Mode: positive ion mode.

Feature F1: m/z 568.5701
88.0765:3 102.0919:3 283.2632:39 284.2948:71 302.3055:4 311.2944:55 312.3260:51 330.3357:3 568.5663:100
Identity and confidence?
Composition C36H74NO3+; not identified further. Likely class: Fatty Acyls. Estimated probability 0.99. Retention time: 4775 s.
Fragment ions: 283.2632: C18H35O2+; 284.2948: C18H38NO+; 302.3055: C18H40NO2+; 311.2944: C20H39O2+; 312.3260: C20H42NO+; 330.3357: C20H44NO2+; 568.5663: C36H74NO3+ precursor

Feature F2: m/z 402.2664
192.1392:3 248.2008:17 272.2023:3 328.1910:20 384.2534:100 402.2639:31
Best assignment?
C24H36NO4+; most likely C24H35NO4 as [M+H]+. No structure assigned. Likely class: Benzene and substituted derivatives. Estimated probability 0.97. Retention time: 4776 s.
Fragment ions: 248.2008: C16H26NO+ (C8H10O3 lost); 328.1910: C20H26NO3+ (C4H10O lost); 384.2534: C24H34NO3+ (H2O lost); 402.2639: C24H36NO4+ precursor

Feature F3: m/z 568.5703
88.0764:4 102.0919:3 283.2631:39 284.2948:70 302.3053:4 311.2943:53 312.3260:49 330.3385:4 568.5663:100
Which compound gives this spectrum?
Composition C36H74NO3+; not identified further. Likely class: Fatty Acyls. Estimated probability 0.99. Retention time: 4777 s.
Fragment ions: 283.2631: C18H35O2+; 284.2948: C18H38NO+; 302.3053: C18H40NO2+; 311.2943: C20H39O2+; 312.3260: C20H42NO+; 330.3385: C20H44NO2+; 568.5663: C36H74NO3+ precursor

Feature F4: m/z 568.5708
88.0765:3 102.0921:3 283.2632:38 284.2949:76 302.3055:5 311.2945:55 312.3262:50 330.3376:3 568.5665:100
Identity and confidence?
Composition C36H74NO3+; not identified further. Likely class: Fatty Acyls. Estimated probability 0.99. Retention time: 4779 s.
Fragment ions: 283.2632: C18H35O2+; 284.2949: C18H38NO+; 302.3055: C18H40NO2+; 311.2945: C20H39O2+; 312.3262: C20H42NO+; 568.5665: C36H74NO3+ precursor

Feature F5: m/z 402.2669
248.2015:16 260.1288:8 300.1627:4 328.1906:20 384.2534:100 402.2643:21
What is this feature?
Best ion formula, uncertain: C24H36NO4+. Estimated probability 0.88. Retention time: 4779 s.
Structure candidates for C24H35NO4 [M+H]+, most likely first: Aspochalasin D, CC1=CC2C=C(C)C(C)C3C(CC(C)C)N=C(O)C23C(=O)C=CC(O)C(O)CC1 (0.27); other (0.73)
Fragment ions: 248.2015: C16H26NO+ (C8H10O3 lost); 260.1288: C15H18NO3+ (C9H18O lost); 328.1906: C20H26NO3+ (C4H10O lost); 384.2534: C24H34NO3+ (H2O lost); 402.2643: C24H36NO4+ precursor

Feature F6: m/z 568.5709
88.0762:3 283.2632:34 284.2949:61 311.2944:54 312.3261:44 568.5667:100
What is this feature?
Composition C36H74NO3+; not identified further. Likely class: Fatty Acyls. Estimated probability 0.99. Retention time: 4780 s.
Fragment ions: 283.2632: C18H35O2+; 284.2949: C18H38NO+; 311.2944: C20H39O2+; 312.3261: C20H42NO+; 568.5667: C36H74NO3+ precursor

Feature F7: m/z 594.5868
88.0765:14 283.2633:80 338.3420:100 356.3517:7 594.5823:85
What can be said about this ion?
Composition C38H76NO3+; not identified further. Estimated probability 0.98. Retention time: 4780 s.
Fragment ions: 88.0765: C4H10NO+; 283.2633: C18H35O2+; 338.3420: C22H44NO+; 356.3517: C22H46NO2+; 594.5823: C38H76NO3+ precursor

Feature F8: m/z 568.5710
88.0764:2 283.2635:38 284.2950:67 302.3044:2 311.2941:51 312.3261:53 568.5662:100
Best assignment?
Composition C36H74NO3+; not identified further. Likely class: Fatty Acyls. Estimated probability 0.99. Retention time: 4782 s.
Fragment ions: 283.2635: C18H35O2+; 284.2950: C18H38NO+; 311.2941: C20H39O2+; 312.3261: C20H42NO+; 568.5662: C36H74NO3+ precursor

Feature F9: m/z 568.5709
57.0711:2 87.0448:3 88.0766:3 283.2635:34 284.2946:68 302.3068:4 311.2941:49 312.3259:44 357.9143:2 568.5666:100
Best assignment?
Composition C36H74NO3+; not identified further. Likely class: Fatty Acyls. Estimated probability 0.99. Retention time: 4783 s.
Fragment ions: 283.2635: C18H35O2+; 284.2946: C18H38NO+; 302.3068: C18H40NO2+; 311.2941: C20H39O2+; 312.3259: C20H42NO+; 568.5666: C36H74NO3+ precursor

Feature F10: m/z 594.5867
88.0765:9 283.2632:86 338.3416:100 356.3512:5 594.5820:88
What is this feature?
Composition C38H76NO3+; not identified further. Estimated probability 0.98. Retention time: 4783 s.
Fragment ions: 88.0765: C4H10NO+; 283.2632: C18H35O2+; 338.3416: C22H44NO+; 594.5820: C38H76NO3+ precursor

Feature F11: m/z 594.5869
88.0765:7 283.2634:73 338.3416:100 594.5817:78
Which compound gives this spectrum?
Composition C38H76NO3+; not identified further. Estimated probability 0.98. Retention time: 4785 s.
Fragment ions: 88.0765: C4H10NO+; 283.2634: C18H35O2+; 338.3416: C22H44NO+; 594.5817: C38H76NO3+ precursor

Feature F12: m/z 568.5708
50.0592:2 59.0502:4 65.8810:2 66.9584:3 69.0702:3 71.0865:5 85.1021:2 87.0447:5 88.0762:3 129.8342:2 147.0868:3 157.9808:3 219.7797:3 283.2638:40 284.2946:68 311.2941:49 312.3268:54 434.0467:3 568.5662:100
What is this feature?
Composition C36H74NO3+; not identified further. Likely class: Fatty Acyls. Estimated probability 0.99. Retention time: 4785 s.
Fragment ions: 59.0502: C3H7O+; 71.0865: C5H11+; 87.0447: C4H7O2+; 283.2638: C18H35O2+; 284.2946: C18H38NO+; 311.2941: C20H39O2+; 312.3268: C20H42NO+; 568.5662: C36H74NO3+ precursor

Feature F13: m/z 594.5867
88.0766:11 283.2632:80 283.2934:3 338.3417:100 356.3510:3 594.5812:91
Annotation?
Composition C38H76NO3+; not identified further. Estimated probability 0.98. Retention time: 4786 s.
Fragment ions: 88.0766: C4H10NO+; 283.2632: C18H35O2+; 338.3417: C22H44NO+; 594.5812: C38H76NO3+ precursor

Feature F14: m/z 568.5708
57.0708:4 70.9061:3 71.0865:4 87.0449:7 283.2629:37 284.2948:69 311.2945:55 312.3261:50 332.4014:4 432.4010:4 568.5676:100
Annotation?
Composition C36H74NO3+; not identified further. Likely class: Fatty Acyls. Estimated probability 0.99. Retention time: 4787 s.
Fragment ions: 57.0708: C4H9+; 71.0865: C5H11+; 87.0449: C4H7O2+; 283.2629: C18H35O2+; 284.2948: C18H38NO+; 311.2945: C20H39O2+; 312.3261: C20H42NO+; 568.5676: C36H74NO3+ precursor

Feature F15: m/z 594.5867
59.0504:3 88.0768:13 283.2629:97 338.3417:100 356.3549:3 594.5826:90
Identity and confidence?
Composition C38H76NO3+; not identified further. Estimated probability 0.98. Retention time: 4788 s.
Fragment ions: 88.0768: C4H10NO+; 283.2629: C18H35O2+; 338.3417: C22H44NO+; 594.5826: C38H76NO3+ precursor

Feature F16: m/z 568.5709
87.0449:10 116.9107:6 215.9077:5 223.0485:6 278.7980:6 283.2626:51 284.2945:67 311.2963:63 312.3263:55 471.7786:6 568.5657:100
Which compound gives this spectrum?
Composition C36H74NO3+; not identified further. Likely class: Fatty Acyls. Estimated probability 0.99. Retention time: 4788 s.
Fragment ions: 87.0449: C4H7O2+; 283.2626: C18H35O2+; 284.2945: C18H38NO+; 311.2963: C20H39O2+; 312.3263: C20H42NO+; 568.5657: C36H74NO3+ precursor

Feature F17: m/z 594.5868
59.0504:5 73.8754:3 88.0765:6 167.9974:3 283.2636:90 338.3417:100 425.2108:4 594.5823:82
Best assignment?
Composition C38H76NO3+; not identified further. Estimated probability 0.98. Retention time: 4789 s.
Fragment ions: 88.0765: C4H10NO+; 283.2636: C18H35O2+; 338.3417: C22H44NO+; 594.5823: C38H76NO3+ precursor

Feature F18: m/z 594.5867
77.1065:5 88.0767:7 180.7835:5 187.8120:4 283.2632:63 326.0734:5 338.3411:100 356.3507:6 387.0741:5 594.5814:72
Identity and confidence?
Composition C38H76NO3+; not identified further. Estimated probability 0.98. Retention time: 4791 s.
Fragment ions: 88.0767: C4H10NO+; 283.2632: C18H35O2+; 338.3411: C22H44NO+; 594.5814: C38H76NO3+ precursor

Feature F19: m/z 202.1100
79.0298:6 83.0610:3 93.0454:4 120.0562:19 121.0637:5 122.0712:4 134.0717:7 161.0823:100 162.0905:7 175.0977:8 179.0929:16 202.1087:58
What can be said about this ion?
Composition C10H12N5+; not identified further. Estimated probability 0.99. Retention time: 4795 s.
Fragment ions: 79.0298: C4H3N2+ (C6H9N3 lost); 120.0562: C6H6N3+ (C4H6N2 lost); 134.0717: C7H8N3+ (C3H4N2 lost); 161.0823: C8H9N4+ (C2H3N lost); 175.0977: C9H11N4+ (HCN lost); 202.1087: C10H12N5+ precursor

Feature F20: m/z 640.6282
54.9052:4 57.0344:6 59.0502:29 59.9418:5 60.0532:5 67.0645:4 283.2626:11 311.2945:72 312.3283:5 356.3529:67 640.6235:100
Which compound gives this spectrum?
Best ion formula, uncertain: C40H82NO4+. Estimated probability 0.60. Retention time: 4797 s.
Fragment ions: 57.0344: C3H5O+; 59.0502: C3H7O+; 283.2626: C18H35O2+; 311.2945: C20H39O2+; 312.3283: C20H42NO+; 356.3529: C22H46NO2+; 640.6235: C40H82NO4+ precursor

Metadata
Organism: Streptomyces coelicolor
Instrument: Diones UltiMate 3000
Preparation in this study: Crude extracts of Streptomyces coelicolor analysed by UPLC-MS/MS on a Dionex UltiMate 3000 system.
Title: Streptomyces data August 2019
